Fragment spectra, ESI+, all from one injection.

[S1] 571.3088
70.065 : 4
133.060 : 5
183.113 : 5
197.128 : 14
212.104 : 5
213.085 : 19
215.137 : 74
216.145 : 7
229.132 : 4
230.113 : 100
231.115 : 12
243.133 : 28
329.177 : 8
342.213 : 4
Ion C25H43N6O9+, likely [M+H]+ of C25H42N6O9; structure open. Likely class: Polypeptides. (p = 0.99). RT 152 s.
Ranked candidates for C25H42N6O9 [M+H]+: 0.49 CCC(C)C(NC(=O)C(N)CCC(=O)O)C(=O)NC(C(=O)N1CCCC1C(=O)NC(CC(N)=O)C(=O)O)C(C)C; 0.51 something else
Annotated peaks: 133.060 = C4H9N2O3+; 183.113 = C9H15N2O2+; 197.128 = C10H17N2O2+; 213.085 = C9H13N2O4+; 215.137 = C10H19N2O3+; 230.113 = C9H16N3O4+

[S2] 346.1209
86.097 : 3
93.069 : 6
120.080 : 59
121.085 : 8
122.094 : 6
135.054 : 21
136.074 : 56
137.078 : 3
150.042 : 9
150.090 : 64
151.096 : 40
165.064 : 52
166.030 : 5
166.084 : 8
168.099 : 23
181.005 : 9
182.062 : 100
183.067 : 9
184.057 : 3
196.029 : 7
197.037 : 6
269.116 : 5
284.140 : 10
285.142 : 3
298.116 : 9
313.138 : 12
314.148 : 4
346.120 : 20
Ion C17H20N3O3S+, likely [M+H]+ of C17H19N3O3S; structure open. Likely class: Benzimidazoles. (p = 0.99). RT 190 s.
Ranked candidates for C17H19N3O3S [M+H]+: 0.08 COc1cc2[nH]c(SCc3ncc(C)c(OC)c3C)nc2cc1O (in silico); 0.06 COc1ccc2c(c1)N=C(SCc1ncc(C)c(OC)c1C)[NH+]2[O-]; 0.03 COc1ccc2nc(SCc3ncc(C)c(OC)c3C)[nH]c2c1O (in silico); 0.83 something else
Annotated peaks: 93.069 = C7H9+; 120.080 = C8H10N+; 135.054 = C7H7N2O+; 136.074 = C8H10NO+; 150.090 = C9H12NO+; 165.064 = C8H9N2O2+; 166.030 = C8H8NOS+; 166.084 = C9H12NO2+; 181.005 = C7H5N2O2S+; 182.062 = C9H12NOS+; 298.116 = C16H16N3O3+; 313.138 = C17H19N3O3+•; 346.120 = C17H20N3O3S+ (precursor)

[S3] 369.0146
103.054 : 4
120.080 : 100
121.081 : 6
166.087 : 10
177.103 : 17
Not annotated. RT 207 s.

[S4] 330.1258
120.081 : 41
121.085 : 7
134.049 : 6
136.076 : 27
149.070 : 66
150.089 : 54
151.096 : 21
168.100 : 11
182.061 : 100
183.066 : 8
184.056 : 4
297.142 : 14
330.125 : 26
C17H19N3O2S, seen as [M+H]+. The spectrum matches Ufiprazole, COc1ccc2[nH]c(SCc3ncc(C)c(OC)c3C)nc2c1 (MSI level 2). Belongs to Organoheterocyclic compounds > Benzimidazoles. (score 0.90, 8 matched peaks). RT 223 s.
Annotated peaks: 136.076 = C8H10NO+ from *c1ncc(C)c(OC)c1C; 149.070 = C8H9N2O+ from *c1nc2cc(OC)ccc2[nH]1; 168.100 = C9H14NO2+; 182.061 = C9H12NOS+ from *SCc1ncc(C)c(OC)c1C; 330.125 = C17H20N3O2S+ (precursor)

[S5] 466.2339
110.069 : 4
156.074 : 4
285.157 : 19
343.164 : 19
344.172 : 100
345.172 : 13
Unknown. RT 232 s.

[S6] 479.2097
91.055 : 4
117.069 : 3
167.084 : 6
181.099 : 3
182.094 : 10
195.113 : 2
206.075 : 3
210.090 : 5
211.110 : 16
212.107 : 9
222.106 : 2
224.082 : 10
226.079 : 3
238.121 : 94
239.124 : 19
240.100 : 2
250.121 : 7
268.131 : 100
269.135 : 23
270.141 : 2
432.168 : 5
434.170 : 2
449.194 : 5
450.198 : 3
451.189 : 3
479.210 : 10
Ion C28H32ClN2O3+, likely [M+H]+ of C28H31ClN2O3; structure open. Likely class: Benzene and substituted derivatives. (p = 0.99). RT 268 s.
Annotated peaks: 167.084 = C13H11+; 210.090 = C14H12NO+; 211.110 = C15H15O+; 224.082 = C12H15ClNO+; 238.121 = C16H16NO+; 250.121 = C17H16NO+; 268.131 = C17H18NO2+; 432.168 = C27H27ClNO2+; 449.194 = C27H30ClN2O2+; 479.210 = C28H32ClN2O3+ (precursor)

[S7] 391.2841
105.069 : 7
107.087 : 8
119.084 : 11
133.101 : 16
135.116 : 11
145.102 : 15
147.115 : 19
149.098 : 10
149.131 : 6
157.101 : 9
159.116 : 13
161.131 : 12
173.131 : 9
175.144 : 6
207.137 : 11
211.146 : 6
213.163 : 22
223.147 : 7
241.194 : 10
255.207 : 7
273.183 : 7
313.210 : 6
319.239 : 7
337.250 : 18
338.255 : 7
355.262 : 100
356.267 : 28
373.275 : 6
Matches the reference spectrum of cholic acid. Formula C24H40O5, ion [M+H-H2O]+, structure CC(CCC(=O)O)C1CCC2C3C(O)CC4CC(O)CCC4(C)C3CC(O)C12C. Alternative with the same formula: 1beta,3alpha,7alpha-Trihydroxy-5beta-cholan-24-oic Acid (CC(CCC(=O)O)C1CCC2C3C(O)CC4CC(O)CC(O)C4(C)C3CCC12C). (Lipids and lipid-like molecules > Steroids and steroid derivatives). RT 274 s.
Annotated peaks: 105.069 = C8H9+; 119.084 = C9H11+; 133.101 = C10H13+; 135.116 = C10H15+; 147.115 = C11H15+; 149.131 = C11H17+; 159.116 = C12H15+; 161.131 = C12H17+; 173.131 = C13H17+; 207.137 = C13H19O2+; 211.146 = C16H19+; 213.163 = C16H21+; 241.194 = C18H25+; 319.239 = C24H31+; 337.250 = C24H33O+; 355.262 = C24H35O2+

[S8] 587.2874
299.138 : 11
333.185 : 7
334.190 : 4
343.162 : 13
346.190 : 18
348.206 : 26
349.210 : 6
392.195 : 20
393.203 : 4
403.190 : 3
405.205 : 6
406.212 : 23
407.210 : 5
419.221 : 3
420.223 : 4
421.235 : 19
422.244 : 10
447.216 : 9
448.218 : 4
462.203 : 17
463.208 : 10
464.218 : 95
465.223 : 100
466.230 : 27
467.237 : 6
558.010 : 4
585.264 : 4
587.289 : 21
Ion C33H39N4O6+, likely [M+H]+ of C33H38N4O6; structure open. Likely class: Tetrapyrroles and derivatives. (p = 0.99). RT 280 s.
Ranked candidates for C33H38N4O6 [M+H]+: 0.22 C=CC1=C(C)C(Cc2[nH]c(C=c3[nH]c(=CC4=NC(=O)C(C)C4=CC)c(C)c3CCC(=O)O)c(CCC(=O)O)c2C)NC1=O; 0.78 something else
Annotated peaks: 299.138 = C17H19N2O3+; 343.162 = C19H23N2O4+; 348.206 = C22H26N3O+; 392.195 = C23H26N3O3+; 407.210 = C28H27N2O+; 422.244 = C30H32NO+; 462.203 = C31H28NO3+; 463.208 = C28H31O6+; 466.230 = C26H32N3O5+

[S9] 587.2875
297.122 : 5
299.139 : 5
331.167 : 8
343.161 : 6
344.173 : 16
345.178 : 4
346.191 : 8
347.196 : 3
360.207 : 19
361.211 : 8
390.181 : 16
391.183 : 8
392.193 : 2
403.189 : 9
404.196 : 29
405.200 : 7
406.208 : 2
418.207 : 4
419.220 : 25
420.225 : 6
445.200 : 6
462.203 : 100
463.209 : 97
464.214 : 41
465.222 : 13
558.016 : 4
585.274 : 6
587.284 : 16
Ion C33H39N4O6+, likely [M+H]+ of C33H38N4O6; structure open. Likely class: Tetrapyrroles and derivatives. (p = 0.91). RT 284 s.
Ranked candidates for C33H38N4O6 [M+H]+: 0.12 C=CC1=C(C)C(=O)NC1=CC1=NC(=Cc2[nH]c(CC3NC(=O)C(CC)=C3C)c(C)c2CCC(=O)O)C(CCC(=O)O)=C1C (in silico); 0.88 something else
Annotated peaks: 297.122 = C17H17N2O3+; 331.167 = C23H23O2+; 343.161 = C19H23N2O4+; 344.173 = C22H22N3O+; 360.207 = C25H28O2+•; 390.181 = C28H24NO+; 391.183 = C20H27N2O6+; 403.189 = C26H27O4+; 445.200 = C28H29O5+; 462.203 = C31H28NO3+; 463.209 = C28H31O6+; 587.284 = C33H39N4O6+ (precursor)

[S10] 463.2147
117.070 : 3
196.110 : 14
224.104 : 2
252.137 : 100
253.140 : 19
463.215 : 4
Best structure, with high confidence: desmethyl loperamide, CNC(=O)C(CCN1CCC(O)(c2ccc(Cl)cc2)CC1)(c1ccccc1)c1ccccc1 (C28H31ClN2O2, [M+H]+). Likely class: Benzene and substituted derivatives. (p = 0.99). RT 293 s.
Ranked candidates for C28H31ClN2O2 [M+H]+: 0.99 desmethyl loperamide, CNC(=O)C(CCN1CCC(O)(c2ccc(Cl)cc2)CC1)(c1ccccc1)c1ccccc1; 0.01 something else
Annotated peaks: 196.110 = C14H14N+; 252.137 = C17H18NO+ from *CCC(C(=O)NC)(c1ccccc1)c1ccccc1; 463.215 = C28H32ClN2O2+ (precursor)

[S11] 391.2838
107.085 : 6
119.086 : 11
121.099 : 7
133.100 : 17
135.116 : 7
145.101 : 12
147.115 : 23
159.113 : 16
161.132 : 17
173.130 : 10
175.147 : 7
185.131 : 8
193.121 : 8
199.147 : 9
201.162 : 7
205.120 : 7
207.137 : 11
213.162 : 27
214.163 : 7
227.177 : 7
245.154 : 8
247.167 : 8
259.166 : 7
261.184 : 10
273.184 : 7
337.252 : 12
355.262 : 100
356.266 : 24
cholic acid, C24H40O5, [M+H-H2O]+, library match (level 2). SMILES CC(CCC(=O)O)C1CCC2C3C(O)CC4CC(O)CCC4(C)C3CC(O)C12C Alternative with the same formula: CC(CCC(=O)O)C1CCC2(O)C3C(O)CC4CC(O)CCC4(C)C3CCC12C. (Steroids and steroid derivatives). RT 314 s.
Annotated peaks: 107.085 = C8H11+; 119.086 = C9H11+; 133.100 = C10H13+; 135.116 = C10H15+; 147.115 = C11H15+; 161.132 = C12H17+; 173.130 = C13H17+; 175.147 = C13H19+; 185.131 = C14H17+; 193.121 = C12H17O2+; 199.147 = C15H19+; 201.162 = C15H21+; 207.137 = C13H19O2+; 213.162 = C16H21+; 227.177 = C17H23+; 247.167 = C16H23O2+; 259.166 = C17H23O2+; 261.184 = C17H25O2+; 273.184 = C18H25O2+; 337.252 = C24H33O+; 355.262 = C24H35O2+

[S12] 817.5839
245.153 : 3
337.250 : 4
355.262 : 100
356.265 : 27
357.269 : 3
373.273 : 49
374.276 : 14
Ion formula C48H81O10+; adduct and structure open. Likely class: Steroids and steroid derivatives. (p = 1.00). RT 314 s.
Ranked candidates for C24H40O5 [2M+H]+: 0.30 cholic acid, CC(CCC(=O)O)C1CCC2C3C(O)CC4CC(O)CCC4(C)C3CC(O)C12C; 0.70 something else
Annotated peaks: 337.250 = C24H33O+; 355.262 = C24H35O2+; 373.273 = C24H37O3+

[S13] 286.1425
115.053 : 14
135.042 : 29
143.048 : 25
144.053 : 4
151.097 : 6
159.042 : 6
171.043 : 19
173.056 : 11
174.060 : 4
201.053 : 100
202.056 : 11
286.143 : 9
Putatively Piperine (C17H19NO3, [M+H]+): O=C(C=CC=Cc1ccc2c(c1)OCO2)N1CCCCC1. Belongs to Alkaloids and derivatives. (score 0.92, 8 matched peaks). RT 332 s.
Annotated peaks: 115.053 = C9H7+; 143.048 = C10H7O+; 171.043 = C11H7O2+; 201.053 = C12H9O3+ from *C(=O)C=CC=Cc1ccc2c(c1)OCO2; 286.143 = C17H20NO3+ (precursor)

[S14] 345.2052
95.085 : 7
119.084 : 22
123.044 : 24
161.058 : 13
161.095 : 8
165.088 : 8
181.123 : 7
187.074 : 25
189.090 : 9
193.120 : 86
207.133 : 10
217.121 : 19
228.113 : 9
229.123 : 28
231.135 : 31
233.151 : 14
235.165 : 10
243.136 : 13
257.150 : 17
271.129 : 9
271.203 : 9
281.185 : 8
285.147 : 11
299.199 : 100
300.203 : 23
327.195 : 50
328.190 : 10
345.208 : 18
Formula C21H28O4, ion [M+H]+. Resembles 11-Nor-9-carboxy-.DELTA.9-THC (CCCCCc1cc(O)c2c(c1)OC(C)(C)C1CCC(C(=O)O)=CC21) but not peak for peak; possibly an isomer. Belongs to Benzopyrans. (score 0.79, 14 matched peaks). RT 397 s.
Annotated peaks: 95.085 = C7H11+; 119.084 = C9H11+; 123.044 = C7H7O2+; 161.095 = C11H13O+; 187.074 = C12H11O2+; 193.120 = C12H17O2+; 217.121 = C14H17O2+; 231.135 = C15H19O2+; 257.150 = C17H21O2+; 299.199 = C20H27O2+; 327.195 = C21H27O3+; 345.208 = C21H29O4+ (precursor)

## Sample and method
Organism: Homo sapiens
MS platform: impact
Study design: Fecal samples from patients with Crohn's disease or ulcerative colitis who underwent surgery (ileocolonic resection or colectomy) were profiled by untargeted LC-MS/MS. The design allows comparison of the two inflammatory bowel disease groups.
Sample metadata: treatment: surgery (ileocolonic resection or colectomy); material: feces; clinical group: Crohn's disease
Title: SEED Grants - IBD Fecal
